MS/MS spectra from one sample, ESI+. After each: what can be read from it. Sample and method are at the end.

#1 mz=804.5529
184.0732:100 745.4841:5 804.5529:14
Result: C46H79NO8P+; most likely C46H78NO8P as [M+H]+. No structure assigned. Observed at 449 s.
Peaks: 184.0732 C5H15NO4P+; 745.4841 C43H70O8P+; 804.5529 precursor

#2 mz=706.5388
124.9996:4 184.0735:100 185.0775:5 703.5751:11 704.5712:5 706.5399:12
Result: [M+H]+ of PC 30:0, C38H76NO8P (rule-based lipid annotation). Only the total of carbons and double bonds is known. Observed at 465 s.
Peaks: 124.9996 C2H6O4P+; 184.0735 C5H15NO4P+; 706.5399 precursor

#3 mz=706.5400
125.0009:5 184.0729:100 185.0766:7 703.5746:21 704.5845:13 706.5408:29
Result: PC 30:0, C38H76NO8P, [M+H]+; phosphatidylcholine by its class-specific fragments. Observed at 467 s.
Peaks: 184.0729 C5H15NO4P+; 706.5408 precursor

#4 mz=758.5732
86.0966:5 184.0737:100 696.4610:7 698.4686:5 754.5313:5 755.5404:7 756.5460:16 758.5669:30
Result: Lipid: PC 34:2 (C42H80NO8P, [M+H]+). Observed at 474 s.
Peaks: 86.0966 C5H12N+; 184.0737 C5H15NO4P+; 758.5669 precursor

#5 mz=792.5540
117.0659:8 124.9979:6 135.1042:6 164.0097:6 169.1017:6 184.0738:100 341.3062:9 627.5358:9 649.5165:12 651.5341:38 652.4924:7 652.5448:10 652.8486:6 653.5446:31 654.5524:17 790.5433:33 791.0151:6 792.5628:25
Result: Ion formula C45H79NO8P+; adduct and structure open. Observed at 488 s.
Peaks: 164.0097 C4H7NO4P+; 169.1017 C13H13+; 184.0738 C5H15NO4P+; 341.3062 C21H41O3+; 627.5358 C41H71O4+; 651.5341 C43H71O4+; 652.5448 C39H75NO4P+

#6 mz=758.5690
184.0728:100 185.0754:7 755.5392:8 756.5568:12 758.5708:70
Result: Fragments are those of a phosphatidylcholine. Mass fits PC 34:2, C42H80NO8P, as [M+H]+. Observed at 489 s.
Peaks: 184.0728 C5H15NO4P+; 758.5708 precursor

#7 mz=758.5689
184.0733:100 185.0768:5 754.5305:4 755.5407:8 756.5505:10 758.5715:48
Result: Lipid: PC 34:2 (C42H80NO8P, [M+H]+). Sum composition; the individual chains are not resolved. Observed at 490 s.
Peaks: 184.0733 C5H15NO4P+; 758.5715 precursor

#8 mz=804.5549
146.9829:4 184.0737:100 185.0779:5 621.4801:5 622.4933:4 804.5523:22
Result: Lipid PC 38:7 (C46H78NO8P, [M+H]+); chains and positions are not fixed. Observed at 493 s.
Peaks: 146.9829 C4H4O4P+; 184.0737 C5H15NO4P+; 804.5523 precursor

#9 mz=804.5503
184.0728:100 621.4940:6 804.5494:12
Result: Lipid PC 38:7 (C46H78NO8P, [M+H]+); chains and positions are not fixed. Observed at 494 s.
Peaks: 184.0728 C5H15NO4P+; 804.5494 precursor

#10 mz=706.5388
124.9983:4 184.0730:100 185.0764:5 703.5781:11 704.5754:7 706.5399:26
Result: phosphatidylcholine; PC 30:0; C38H76NO8P; [M+H]+. Observed at 498 s.
Peaks: 184.0730 C5H15NO4P+; 706.5399 precursor

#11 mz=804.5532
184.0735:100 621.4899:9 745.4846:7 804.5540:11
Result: Lipid PC 38:7 (C46H78NO8P, [M+H]+); chains and positions are not fixed. Observed at 499 s.
Peaks: 184.0735 C5H15NO4P+; 804.5540 precursor

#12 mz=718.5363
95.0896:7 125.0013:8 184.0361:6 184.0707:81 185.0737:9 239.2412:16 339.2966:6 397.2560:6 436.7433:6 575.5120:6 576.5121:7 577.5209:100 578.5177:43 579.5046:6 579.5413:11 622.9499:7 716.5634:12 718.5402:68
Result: Ion formula C39H77NO8P+; adduct and structure open. Likely class: Glycerophospholipids. Observed at 499 s.
Peaks: 184.0361 C4H11NO5P+; 575.5120 C34H72O4P+; 576.5121 C33H71NO4P+; 577.5209 C37H69O4+; 718.5402 precursor

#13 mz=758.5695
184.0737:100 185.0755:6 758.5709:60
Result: Lipid: PC 34:2 (C42H80NO8P, [M+H]+). Observed at 500 s.
Peaks: 184.0737 C5H15NO4P+; 758.5709 precursor

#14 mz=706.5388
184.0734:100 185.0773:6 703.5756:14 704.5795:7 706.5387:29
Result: Fragments are those of a phosphatidylcholine. Mass fits PC 30:0, C38H76NO8P, as [M+H]+. Observed at 500 s.
Peaks: 184.0734 C5H15NO4P+; 706.5387 precursor

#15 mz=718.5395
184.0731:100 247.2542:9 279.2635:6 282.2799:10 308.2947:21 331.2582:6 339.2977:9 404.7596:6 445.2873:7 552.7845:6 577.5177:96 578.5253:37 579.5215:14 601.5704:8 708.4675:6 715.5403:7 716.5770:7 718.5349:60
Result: Ion formula C39H77NO8P+; adduct and structure open. Likely class: Glycerophospholipids. Observed at 500 s.
Peaks: 184.0731 C5H15NO4P+; 282.2799 C18H36NO+; 308.2947 C20H38NO+; 577.5177 C37H69O4+; 578.5253 C33H73NO4P+; 718.5349 precursor

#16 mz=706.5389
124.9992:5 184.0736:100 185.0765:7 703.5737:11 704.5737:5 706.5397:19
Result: Lipid: PC 30:0 (C38H76NO8P, [M+H]+). Observed at 501 s.
Peaks: 124.9992 C2H6O4P+; 184.0736 C5H15NO4P+; 706.5397 precursor

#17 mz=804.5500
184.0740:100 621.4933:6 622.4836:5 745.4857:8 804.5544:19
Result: Lipid PC 38:7 (C46H78NO8P, [M+H]+); chains and positions are not fixed. Observed at 501 s.

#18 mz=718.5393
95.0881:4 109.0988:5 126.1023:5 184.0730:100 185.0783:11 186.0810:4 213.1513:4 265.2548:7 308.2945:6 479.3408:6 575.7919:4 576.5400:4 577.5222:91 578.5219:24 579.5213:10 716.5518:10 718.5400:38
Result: Ion formula C39H77NO8P+; adduct and structure open. Observed at 504 s.
Peaks: 184.0730 C5H15NO4P+; 308.2945 C20H38NO+; 578.5219 C33H73NO4P+; 718.5400 precursor

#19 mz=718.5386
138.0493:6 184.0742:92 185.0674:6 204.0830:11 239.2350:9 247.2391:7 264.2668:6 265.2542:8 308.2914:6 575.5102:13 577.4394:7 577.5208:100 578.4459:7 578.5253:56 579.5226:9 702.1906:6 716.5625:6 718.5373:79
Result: Ion formula C39H77NO8P+; adduct and structure open. Observed at 505 s.
Peaks: 239.2350 C16H31O+; 264.2668 C18H34N+; 577.5208 C37H69O4+; 578.5253 C33H73NO4P+; 718.5373 precursor

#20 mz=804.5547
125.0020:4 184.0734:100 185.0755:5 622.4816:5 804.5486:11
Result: [M+H]+ of PC 38:7, C46H78NO8P (rule-based lipid annotation). Only the total of carbons and double bonds is known. Observed at 507 s.
Peaks: 184.0734 C5H15NO4P+; 804.5486 precursor

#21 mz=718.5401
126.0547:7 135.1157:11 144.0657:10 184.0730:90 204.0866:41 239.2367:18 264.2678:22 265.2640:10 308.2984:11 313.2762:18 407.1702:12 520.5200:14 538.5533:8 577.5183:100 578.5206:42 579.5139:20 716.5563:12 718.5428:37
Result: Ion formula C39H77NO8P+; adduct and structure open. Likely class: Glycerophospholipids. Observed at 508 s.
Peaks: 126.0547 C6H8NO2+; 135.1157 C10H15+; 144.0657 C6H10NO3+; 184.0730 C5H15NO4P+; 204.0866 C8H14NO5+; 239.2367 C16H31O+; 264.2678 C18H34N+; 313.2762 C22H35N+•; 538.5533 C35H72NO2+; 577.5183 C37H69O4+; 718.5428 precursor

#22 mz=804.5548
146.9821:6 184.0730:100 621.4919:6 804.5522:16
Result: Lipid PC 38:7 (C46H78NO8P, [M+H]+); chains and positions are not fixed. Observed at 511 s.
Peaks: 184.0730 C5H15NO4P+; 804.5522 precursor

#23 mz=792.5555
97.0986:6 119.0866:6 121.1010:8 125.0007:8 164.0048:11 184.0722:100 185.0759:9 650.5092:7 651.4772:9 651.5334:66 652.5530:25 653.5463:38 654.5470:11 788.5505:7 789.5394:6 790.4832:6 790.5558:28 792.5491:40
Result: Ion formula C45H79NO8P+; adduct and structure open. Likely class: Glycerophospholipids. Observed at 513 s.
Peaks: 121.1010 C9H13+; 125.0007 C2H6O4P+; 184.0722 C5H15NO4P+; 651.5334 C43H71O4+; 653.5463 C43H73O4+; 792.5491 precursor

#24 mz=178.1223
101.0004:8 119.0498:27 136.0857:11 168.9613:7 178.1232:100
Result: Ion formula C11H16NO+; adduct and structure open. Observed at 514 s.
Peaks: 119.0498 C8H7O+; 178.1232 precursor

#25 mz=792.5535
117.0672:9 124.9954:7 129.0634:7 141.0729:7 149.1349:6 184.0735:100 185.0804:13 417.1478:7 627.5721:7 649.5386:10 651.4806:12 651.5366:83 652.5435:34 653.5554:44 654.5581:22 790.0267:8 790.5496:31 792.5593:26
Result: Ion formula C45H79NO8P+; adduct and structure open. Observed at 517 s.
Peaks: 184.0735 C5H15NO4P+; 185.0804 C9H13O4+; 627.5721 C42H75O3+; 651.5366 C43H71O4+; 652.5435 C39H75NO4P+; 792.5593 precursor

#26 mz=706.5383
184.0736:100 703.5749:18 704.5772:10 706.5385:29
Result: PC 30:0, C38H76NO8P, [M+H]+; phosphatidylcholine by its class-specific fragments. Observed at 522 s.
Peaks: 184.0736 C5H15NO4P+; 706.5385 precursor

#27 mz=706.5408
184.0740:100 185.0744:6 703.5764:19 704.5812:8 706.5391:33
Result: Fragments are those of a phosphatidylcholine. Mass fits PC 30:0, C38H76NO8P, as [M+H]+. Observed at 525 s.

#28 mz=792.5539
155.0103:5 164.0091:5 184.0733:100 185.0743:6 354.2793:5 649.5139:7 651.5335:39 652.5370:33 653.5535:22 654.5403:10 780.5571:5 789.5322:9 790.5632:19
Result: Ion formula C45H79NO8P+; adduct and structure open. Observed at 528 s.
Peaks: 155.0103 C3H8O5P+; 184.0733 C5H15NO4P+; 354.2793 C24H36NO+; 651.5335 C43H71O4+; 653.5535 C43H73O4+

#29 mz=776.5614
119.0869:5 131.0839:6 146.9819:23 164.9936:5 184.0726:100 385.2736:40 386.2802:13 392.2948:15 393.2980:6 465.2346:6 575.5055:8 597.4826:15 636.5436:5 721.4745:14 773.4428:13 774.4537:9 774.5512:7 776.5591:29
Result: Ion formula C45H79NO7P+; adduct and structure open. Likely class: Glycerophospholipids. Observed at 532 s.
Peaks: 164.9936 C4H6O5P+; 184.0726 C5H15NO4P+; 385.2736 C25H37O3+; 386.2802 C21H41NO3P+; 392.2948 C27H38NO+; 776.5591 precursor

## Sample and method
Sample origin: Mus musculus
Mass spectrometer: maXis
Study: CalTech murine model autism study
